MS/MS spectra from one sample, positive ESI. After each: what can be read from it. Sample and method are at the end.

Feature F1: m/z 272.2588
254.2481 <100> [C16H32NO+ (H2O lost)] 272.2588 <56> [precursor] 254.2119 <26> 255.2515 <19> 100.0759 <15> [C5H10NO+] 109.1013 <9> [C8H13+] 95.0856 <7> [C7H11+] 86.0602 <7> [C4H8NO+] 57.0704 <6> [C4H9+] 115.0393 <6> 104.0708 <6> [C4H10NO2+] 121.1013 <6> [C9H13+] 88.0759 <5> [C4H10NO+] 237.1855 <5>
Result: C16H34NO2+; most likely C16H33NO2 as [M+H]+. No structure assigned. Elutes at 250 s.
Structure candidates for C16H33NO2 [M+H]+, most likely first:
  9-hydroxyhexadecanamide, CCCCCCCC(O)CCCCCCCC(N)=O 0.07
  3-dehydrohexadecasphinganine, CCCCCCCCCCCCCC(=O)C(N)CO 0.06
  6-hydroxyhexadecanamide, CCCCCCCCCCC(O)CCCCC(N)=O 0.05
  something else 0.82

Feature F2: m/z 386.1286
386.1286 <100> [precursor] 229.1088 <74> [C12H13N4O+] 143.1182 <69> 133.0651 <49> [C9H9O+] 231.1246 <31> [C12H15N4O+] 285.2288 <29> 230.1171 <27> [C14H16NO2+] 156.0116 <16> [C6H6NO2S+] 119.0857 <15> [C9H11+] 236.1287 <13> 221.1174 <12> [C13H17O3+] 254.1393 <11> 245.1041 <11> [C12H13N4O2+] 121.1014 <10> [C9H13+]
Result: C18H20N5O3S+; most likely C18H19N5O3S as [M+H]+. No structure assigned. Likely class: Benzene and substituted derivatives. Elutes at 258 s.

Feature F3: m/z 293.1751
293.1751 <100> [precursor] 237.1125 <77> [C13H17O4+ (C4H8 lost)] 209.1172 <26> [C12H17O3+ (C5H8O lost)] 57.0705 <25> [C4H9+] 221.1174 <22> [C13H17O3+ (C4H8O lost)] 181.0499 <21> [C9H9O4+] 238.1158 <11> 191.1070 <8> [C12H15O2+] 149.0963 <7> [C10H13O+] 107.0857 <7> [C8H11+] 81.0701 <7> [C6H9+] 219.1020 <7> [C13H15O3+ (C4H10O lost)] 121.1014 <6> [C9H13+] 203.1069 <6> [C13H15O2+ (C4H10O2 lost)]
Result: C17H25O4+; most likely C17H24O4 as [M+H]+. No structure assigned. Elutes at 260 s.

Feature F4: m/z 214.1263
102.0010 <100> [C3H4NOS+] 214.1262 <44> [precursor] 57.0704 <20> [C4H9+ (*CCCC)] 71.0859 <19> [C5H11+ (*CCCCC)] 95.0856 <6> [C7H11+] 149.9612 <5> 81.0701 <4> 100.1123 <3> 103.0043 <3> 172.9775 <3> 99.0441 <3> 73.0400 <3> 67.0546 <3> 69.0703 <3>
Result: Best structure, with high confidence: Octhilinone, CCCCCCCCn1sccc1=O (C11H19NOS, [M+H]+). Elutes at 265 s.
Structure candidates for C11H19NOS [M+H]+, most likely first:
  Octhilinone, CCCCCCCCn1sccc1=O 0.93
  something else 0.07

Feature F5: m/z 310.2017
293.1751 <100> [C17H25O4+ (NH3 lost)] 288.1106 <24> 237.1123 <23> [C13H17O4+ (C4H11N lost)] 294.1786 <21> 57.0705 <19> [C4H9+] 116.9721 <18> 156.0768 <17> 156.0114 <15> 209.1181 <13> [C12H17O3+] 158.9954 <12> 174.9903 <12> 140.0007 <9> 191.1068 <8> [C12H15O2+] 109.1013 <8> [C8H13+]
Result: C17H28NO4+; most likely C17H24O4 as [M+NH4]+. No structure assigned. Elutes at 266 s.

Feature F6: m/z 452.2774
311.2584 <100> [C19H35O3+] 313.2741 <36> [C19H37O3+] 312.2622 <27> 89.0599 <13> [C4H9O2+] 121.1013 <12> [C9H13+] 57.0704 <12> [C4H9+] 81.0701 <12> [C6H9+] 69.0703 <11> [C5H9+] 83.0857 <11> [C6H11+] 194.0813 <10> [C10H12NO3+] 95.0856 <10> [C7H11+] 239.1492 <9> 109.1012 <9> [C8H13+] 133.0862 <8> [C6H13O3+]
Result: [M+H]+ of LPE 16:1, C21H42NO7P (rule-based lipid annotation). Elutes at 267 s.

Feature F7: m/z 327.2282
194.1178 <100> [C11H16NO2+] 98.9844 <24> 268.1910 <23> [C15H26NO3+ (C2H5NO lost)] 176.1073 <18> [C11H14NO+] 121.1014 <18> [C9H13+] 212.1287 <15> [C11H18NO3+] 166.1232 <12> [C10H16NO+] 167.1069 <11> [C10H15O2+] 149.0964 <11> [C10H13O+] 195.1213 <11> 134.0969 <10> [C9H12N+] 174.9921 <7> 143.1182 <7> [C7H15N2O+] 95.0857 <6> [C7H11+]
Result: C17H31N2O4+; most likely C17H27NO4 as [M+NH4]+. No structure assigned. Elutes at 269 s.

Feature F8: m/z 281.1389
133.0650 <100> [C9H9O+] 135.0807 <54> [C9H11O+] 107.0858 <29> [C8H11+] 69.0340 <18> [C4H5O+] 257.8766 <13> 224.1286 <12> 83.0493 <10> [C5H7O+] 57.0704 <10> [C4H9+] 153.0549 <8> [C8H9O3+] 57.0341 <8> [C3H5O+] 95.0856 <7> [C7H11+] 225.1025 <7> 109.1014 <7> [C8H13+] 90.9768 <7>
Result: Composition C15H21O5+; not identified further. Elutes at 269 s.

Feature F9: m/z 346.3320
346.3320 <100> [precursor] 284.2953 <41> [C18H38NO+ (C2H6O2 lost)] 88.0758 <11> [C4H10NO+] 102.0914 <8> [C5H12NO+] 285.2982 <7> 149.0597 <7> 70.0655 <5> [C4H8N+] 81.0701 <5> [C6H9+] 95.0856 <4> [C7H11+] 283.8762 <4> 255.8810 <3> 249.1104 <3> 97.0648 <3> [C6H9O+] 109.1014 <3> [C8H13+]
Result: Composition C20H44NO3+; not identified further. Elutes at 272 s.

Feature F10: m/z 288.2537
106.0864 <100> [C4H12NO2+] 88.0759 <62> [C4H10NO+] 227.2010 <22> [C14H27O2+ (C2H7NO lost)] 288.2546 <18> [precursor] 171.1018 <10> 237.9090 <9> 70.0655 <9> [C4H8N+] 115.0391 <7> 105.0336 <5> 99.0442 <5> 107.0896 <4> 57.0704 <4> [C4H9+] 109.1013 <4> [C8H13+] 265.9038 <4>
Result: [M+H]+ of C16H33NO3. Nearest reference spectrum Lauryl diethanolamide, CCCCCCCCCCCC(=O)N(CCO)CCO; the fit is partial, so an isomer is as likely. Chain isomers are possible. Belongs to Lipids and lipid-like molecules > Fatty Acyls. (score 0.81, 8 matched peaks). Elutes at 276 s.

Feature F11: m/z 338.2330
293.1752 <100> [C17H25O4+ (C2H7N lost)] 133.0650 <67> [C9H9O+] 227.0530 <22> 171.1170 <22> [C13H15+] 57.0705 <17> [C4H9+] 81.0701 <17> [C6H9+] 182.1416 <15> 119.0857 <13> [C9H11+] 69.0703 <13> [C5H9+] 237.1124 <13> [C13H17O4+] 95.0857 <13> [C7H11+] 294.1801 <13> 121.1017 <12> [C9H13+] 123.1168 <11> [C9H15+]
Result: Composition C19H32NO4+; not identified further. Elutes at 277 s.

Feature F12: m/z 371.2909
283.2636 <100> [C18H35O2+ (C2H4N2O2 lost)] 182.1179 <56> [C10H16NO2+] 200.1281 <35> [C10H18NO3+] 155.1071 <21> [C9H15O2+] 164.1072 <15> [C10H14NO+] 57.0704 <13> [C4H9+] 95.0857 <12> [C7H11+] 284.2673 <10> 136.1123 <10> [C9H14N+] 237.1122 <10> 71.0860 <10> [C5H11+] 332.1075 <10> 85.0287 <9> [C4H5O2+] 109.1015 <9> [C8H13+]
Result: C20H39N2O4+; most likely C20H35NO4 as [M+NH4]+. No structure assigned. Likely class: Fatty Acyls. Elutes at 281 s.

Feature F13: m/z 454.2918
313.2742 <100> [C19H37O3+] 194.0814 <20> [C10H12NO3+] 314.2779 <19> 57.0704 <19> [C4H9+] 71.0859 <16> [C5H11+] 266.1389 <16> 62.0605 <10> [C2H8NO+] 248.1285 <10> [C14H18NO3+] 95.0857 <9> [C7H11+] 149.0600 <8> [C9H9O2+] 166.0865 <7> [C9H12NO2+] 109.1015 <7> [C8H13+] 85.1014 <6> [C6H13+] 195.0654 <6> [C10H11O4+]
Result: LPE 16:0, C21H44NO7P, [M+H]+; lysophosphatidylethanolamine by its class-specific fragments. Branching and the place of the chain on the backbone are not determined. Elutes at 288 s.

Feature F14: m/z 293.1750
293.1750 <100> [precursor] 237.1124 <57> [C13H17O4+ (C4H8 lost)] 57.0704 <20> [C4H9+] 209.1174 <17> [C12H17O3+ (C5H8O lost)] 181.0497 <15> [C9H9O4+] 221.1175 <12> [C13H17O3+ (C4H8O lost)] 89.0599 <9> 238.1159 <9> 191.1068 <8> [C12H15O2+] 219.1017 <7> [C13H15O3+ (C4H10O lost)] 251.1283 <6> [C14H19O4+ (C3H6 lost)] 151.0968 <6> [C6H15O4+] 203.1071 <5> [C13H15O2+ (C4H10O2 lost)] 153.0548 <5> [C8H9O3+]
Result: Composition C17H25O4+; not identified further. Elutes at 292 s.

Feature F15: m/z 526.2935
184.0736 <100> [C5H15NO4P+] 104.1071 <93> [C5H14NO+] 385.2741 <87> [C25H37O3+] 62.0605 <54> [C2H8NO+] 91.0544 <52> [C7H7+] 67.0546 <48> [C5H7+] 79.0545 <47> [C6H7+] 93.0701 <36> [C7H9+] 81.0702 <35> [C6H9+] 131.0858 <34> [C10H11+] 119.0858 <31> [C9H11+] 185.0773 <30> 95.0857 <30> [C7H11+] 89.0599 <29>
Result: Composition C27H45NO7P+; not identified further. Likely class: Glycerophospholipids. Elutes at 292 s.

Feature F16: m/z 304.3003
304.3002 <100> [precursor] 91.0543 <54> [C7H7+] 212.2375 <27> [C14H30N+ (C7H8 lost)] 58.0657 <18> [C3H8N+] 213.2410 <5> 92.0577 <4> 208.8832 <3> 226.8939 <2> 280.8676 <1>
Result: Benzododecinium, CCCCCCCCCCCC[N+](C)(C)Cc1ccccc1 or a close isomer (C21H38N, [M]+). Likely class: Benzene and substituted derivatives. Elutes at 293 s.
Structure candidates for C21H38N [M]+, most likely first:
  Benzododecinium, CCCCCCCCCCCC[N+](C)(C)Cc1ccccc1 0.96
  something else 0.04

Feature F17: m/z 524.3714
184.0735 <100> [C5H15NO4P+] 104.1071 <77> [C5H14NO+] 86.0966 <19> [C5H12N+] 185.0770 <10> 125.0000 <6> [C2H6O4P+] 385.2748 <5> 105.1105 <5> 60.0813 <5> [C3H10N+] 62.0605 <5> [C2H8NO+] 81.0701 <3> 338.2776 <3> 79.0545 <2> 186.0780 <2> 524.3715 <2> [precursor]
Result: Level 3: LPC 18:0 | C26H54NO7P | [M+H]+. Elutes at 293 s.

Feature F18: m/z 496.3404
184.0735 <100> [C5H15NO4P+] 104.1071 <56> [C5H14NO+] 86.0966 <16> [C5H12N+] 125.0000 <6> [C2H6O4P+] 185.0769 <5> 60.0813 <5> [C3H10N+] 105.1105 <3> 496.3403 <3> [precursor]
Result: Lipid: LPC 16:0 (C24H50NO7P, [M+H]+). Elutes at 293 s.

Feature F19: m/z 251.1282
133.0650 <100> [C9H9O+] 134.0684 <10> 220.1458 <5> 177.0913 <4> [C11H13O2+ (C3H6O2 lost)] 109.1014 <4> [C8H13+] 81.0701 <4> [C6H9+] 57.0704 <4> 159.0807 <4> 95.0857 <3> 73.0652 <3> 210.2219 <3> 193.1952 <3> 209.1178 <2> 121.1015 <2>
Result: C14H19O4+; most likely C14H18O4 as [M+H]+. No structure assigned. Elutes at 294 s.

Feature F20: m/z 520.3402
184.0735 <100> [C5H15NO4P+] 104.1071 <40> [C5H14NO+] 86.0966 <17> [C5H12N+] 337.2741 <13> [C21H37O3+] 125.0000 <5> [C2H6O4P+] 60.0813 <4> 81.0701 <3> 95.0856 <3> 185.0768 <3> 105.1105 <2>
Result: [M+H]+ of LPC 18:2, C26H50NO7P (rule-based lipid annotation). Double-bond position and branching are not determined. Elutes at 296 s.

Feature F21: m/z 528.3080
387.2897 <100> [C25H39O3+] 81.0702 <36> [C6H9+] 67.0547 <34> [C5H7+] 91.0543 <34> [C7H7+] 79.0545 <33> [C6H7+] 388.2933 <28> 95.0857 <27> [C7H11+] 93.0701 <26> [C7H9+] 280.1547 <24> [C15H22NO4+] 119.0858 <22> [C9H11+] 131.0858 <18> [C10H11+] 105.0699 <18> [C8H9+] 121.1013 <16> [C9H13+] 133.1014 <15> [C10H13+]
Result: LPE 22:5, C27H46NO7P, [M+H]+; lysophosphatidylethanolamine by its class-specific fragments. The chain is known only by its carbons and double bonds. Elutes at 297 s.

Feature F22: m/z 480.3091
339.2899 <100> [C21H39O3+] 340.2933 <28> 95.0857 <14> [C7H11+] 69.0703 <13> [C5H9+] 83.0857 <12> [C6H11+] 81.0702 <12> [C6H9+] 121.1014 <9> [C9H13+] 97.1014 <9> [C7H13+] 57.0704 <8> [C4H9+] 62.0605 <7> [C2H8NO+] 109.1013 <7> [C8H13+] 67.0547 <7> [C5H7+] 135.1170 <6> [C10H15+] 55.0548 <6> [C4H7+]
Result: Fragments are those of a lysophosphatidylethanolamine. Mass fits LPE 18:1, C23H46NO7P, as [M+H]+. Elutes at 297 s.

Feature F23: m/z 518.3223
104.1071 <100> [C5H14NO+] 146.9820 <52> [C2H5NaO4P+] 184.0736 <50> 86.0966 <33> [C5H12N+] 313.2742 <19> [C19H37O3+] 459.2487 <18> [C21H41NaO7P+ (C3H9N lost)] 71.0859 <6> [C5H11+] 57.0704 <5> [C4H9+] 109.1013 <5> [C8H13+] 460.2523 <4> 518.3212 <4> [precursor] 95.0857 <4> [C7H11+] 314.2770 <3> 71.0734 <3>
Result: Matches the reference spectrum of LPC 16:0: C24H50NO7P, ion [M+Na]+. The spectrum gives chain length, not branching or attachment site. (lysophosphatidylcholine). Elutes at 297 s.

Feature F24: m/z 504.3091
363.2898 <100> [C23H39O3+] 81.0702 <37> [C6H9+] 364.2932 <31> 95.0857 <30> [C7H11+] 67.0547 <28> [C5H7+] 93.0700 <19> [C7H9+] 107.0856 <12> [C8H11+] 109.1014 <12> [C8H13+] 79.0544 <11> [C6H7+] 121.1013 <10> [C9H13+] 69.0703 <9> [C5H9+] 55.0548 <7> [C4H7+] 83.0857 <7> [C6H11+] 57.0340 <6> [C3H5O+]
Result: Fragments are those of a lysophosphatidylethanolamine. Mass fits LPE 20:3, C25H46NO7P, as [M+H]+. Double-bond position and branching are not determined. Elutes at 298 s.

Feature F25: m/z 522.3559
184.0734 <100> [C5H15NO4P+] 104.1071 <13> [C5H14NO+] 86.0966 <12> [C5H12N+] 125.0000 <5> [C2H6O4P+] 185.0769 <5> 60.0813 <3>
Result: Fragments are those of a lysophosphatidylcholine. Mass fits LPC 18:1, C26H52NO7P, as [M+H]+. Elutes at 307 s.

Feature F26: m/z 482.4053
89.0599 <100> 133.0861 <62> 340.2932 <56> 57.0705 <55> [C4H9+] 104.1071 <55> 71.0860 <44> [C5H11+] 341.3040 <38> 85.1014 <25> [C6H13+] 62.0606 <18> 69.0703 <15> [C5H9+] 283.1759 <15> [C12H27O7+] 83.0859 <14> [C6H11+] 177.1124 <14> 339.2902 <11>
Result: Composition C25H56NO7+; not identified further. Likely class: Organooxygen compounds. Elutes at 307 s.

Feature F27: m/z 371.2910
283.2635 <100> [C18H35O2+ (C2H4N2O2 lost)] 182.1178 <84> [C10H16NO2+] 200.1282 <35> [C10H18NO3+] 183.0654 <27> [C9H11O4+] 155.1068 <27> [C9H15O2+] 136.1124 <18> [C9H14N+] 164.1071 <16> [C10H14NO+] 183.1210 <12> 57.0704 <12> [C4H9+] 284.2669 <10> 137.0963 <9> [C9H13O+] 109.1015 <8> [C8H13+] 71.0859 <8> [C5H11+] 119.0858 <8> [C9H11+]
Result: Composition C20H39N2O4+; not identified further. Likely class: Fatty Acyls. Elutes at 307 s.

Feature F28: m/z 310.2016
293.1751 <100> [C17H25O4+ (NH3 lost)] 294.1786 <18> 237.1125 <15> [C13H17O4+ (C4H11N lost)] 57.0705 <9> [C4H9+] 149.1327 <5> [C11H17+] 191.1069 <4> [C12H15O2+] 181.0862 <4> [C10H13O3+] 156.0115 <4> 219.1022 <4> 98.9842 <4> 275.1648 <3> 95.0856 <3> 137.0963 <3> 107.0493 <3>
Result: Composition C17H28NO4+; not identified further. May be an in-source fragment. Elutes at 310 s.

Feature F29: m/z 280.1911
280.1911 <100> [precursor] 224.1284 <30> [C12H18NO3+ (C4H8 lost)] 149.0237 <12> [C8H5O3+] 95.0856 <11> [C7H11+] 81.0702 <9> [C6H9+] 133.0651 <7> [C9H9O+] 67.0547 <7> [C5H7+] 109.1013 <6> [C8H13+] 123.1169 <5> [C9H15+] 57.0704 <4> [C4H9+] 225.1316 <3> 125.0962 <3> [C8H13O+] 90.9766 <3> 69.0703 <3> [C5H9+]
Result: Composition C16H26NO3+; not identified further. Elutes at 311 s.

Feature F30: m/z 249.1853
249.1853 <100> [precursor] 193.1225 <53> [C12H17O2+ (C4H8 lost)] 133.0650 <36> [C9H9O+] 57.0704 <11> [C4H9+] 194.1259 <7> 137.0599 <7> [C8H9O2+] 138.0552 <4>
Result: C16H25O2+; most likely C16H24O2 as [M+H]+. No structure assigned. Elutes at 315 s.
Structure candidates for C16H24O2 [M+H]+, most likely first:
  3',5'-Bis(tert-butyl)-4'-hydroxyacetophenone, CC(=O)c1cc(C(C)(C)C)c(O)c(C(C)(C)C)c1 0.43
  1-(3,5-dibutyl-4-hydroxyphenyl)ethanone, CCCCc1cc(C(C)=O)cc(CCCC)c1O 0.03
  something else 0.54

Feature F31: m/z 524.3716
184.0735 <100> [C5H15NO4P+] 104.1071 <88> [C5H14NO+] 86.0966 <19> [C5H12N+] 125.0000 <7> [C2H6O4P+] 60.0813 <6> [C3H10N+] 185.0769 <5> 105.1105 <5> 524.3716 <4> [precursor]
Result: [M+H]+ of LPC 18:0, C26H54NO7P (rule-based lipid annotation). The spectrum gives chain length, not branching or attachment site. Elutes at 318 s.

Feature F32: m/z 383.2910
194.1178 <100> [C11H16NO2+] 212.1284 <48> [C11H18NO3+] 176.1072 <24> [C11H14NO+] 121.1014 <18> [C9H13+] 167.1069 <15> [C10H15O2+] 195.1211 <12> 133.0650 <11> [C9H9O+] 166.1229 <11> [C10H16NO+] 149.0963 <10> [C10H13O+] 134.0966 <10> [C9H12N+] 148.1122 <7> [C10H14N+] 324.2540 <6> [C19H34NO3+ (C2H5NO lost)] 71.0859 <6> [C5H11+] 213.1317 <6>
Result: C21H39N2O4+; most likely C21H35NO4 as [M+NH4]+. No structure assigned. Elutes at 320 s.

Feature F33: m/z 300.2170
171.0654 <100> [C8H11O4+] 153.0549 <66> [C8H9O3+] 125.0599 <23> [C7H9O2+] 135.0443 <10> [C8H7O2+] 57.0705 <9> [C4H9+] 71.0860 <9> [C5H11+] 172.0685 <7> 81.0702 <6> [C6H9+] 95.0857 <5> [C7H11+] 109.1012 <5> [C8H13+] 129.0547 <5> [C6H9O3+] 83.0857 <5> [C6H11+] 154.0582 <5> 79.0545 <5> [C6H7+]
Result: C16H30NO4+; most likely C16H26O4 as [M+NH4]+. No structure assigned. Elutes at 322 s.

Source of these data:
Source: Mus musculus
Instrument: Q Exactive
Method: C18 positive mode DDA Q Exactive
Study: Maternal Infant Mouse Antibiotics
